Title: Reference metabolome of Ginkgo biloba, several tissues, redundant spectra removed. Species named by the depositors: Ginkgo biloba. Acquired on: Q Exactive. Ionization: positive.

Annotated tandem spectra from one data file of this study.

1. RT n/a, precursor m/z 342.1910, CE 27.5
# minor
91.0550 93.0703 [C7H9+] 103.0547 [C8H7+] 165.0792 180.1023 [C10H14NO2+ loss of C7H14O4]
# moderate
342.1907 [precursor]
# major
121.0650 [C8H9O+]
Interpretation: The ion is C17H28NO6+.

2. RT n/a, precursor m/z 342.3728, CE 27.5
# minor
56.9654 58.0659 [C3H8N+] 62.0609 [C2H8NO+] 71.0862 [C5H11+] 72.0812 [C4H10N+] 78.0346 82.9726 85.1016 [C6H13+] 173.7921 174.1855 [C10H24NO+ loss of C12H24] 201.0615 212.2375 [C14H30N+ loss of C8H18O] 230.2477 [C14H32NO+ loss of C8H16] 239.8375 316.3073 324.3616
# moderate
57.0707 [C4H9+]
# major
342.3727 [precursor]
Interpretation: Likely formula C22H47NO ([M+H]+, ion C22H48NO+).
Structure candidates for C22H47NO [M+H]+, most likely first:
- CCCCCCCCCCCCN(CCO)CCCCCCCC (in silico), p=11%
- not listed, p=89%

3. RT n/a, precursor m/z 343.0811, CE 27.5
# minor
151.0393 [C8H7O3+ loss of C10H8O4] 153.0699 [C12H9+ loss of C6H6O7]
# moderate
121.0650 [C8H9O+] 168.0572 [C12H8O+•] 175.0387 [C10H7O3+ loss of C8H8O4] 196.0524 [C13H8O2+•] 213.0551 [C13H9O3+ loss of C5H6O4] 224.0465 [C14H8O3+•] 256.0723 267.0658 [C16H11O4+ loss of C2H4O3] 283.0598 [C16H11O5+ loss of C2H4O2] 325.0730
# major
183.0802 [C13H11O+ loss of C5H4O6] 211.0754 [C14H11O2+ loss of C4H4O5] 239.0699 [C15H11O3+ loss of C3H4O4] 243.1014 [C15H15O3+ loss of C3O4] 299.0909 [C17H15O5+ loss of CO2] 343.0810 [precursor]
Interpretation: Likely formula C18H14O7 ([M+H]+, ion C18H15O7+).
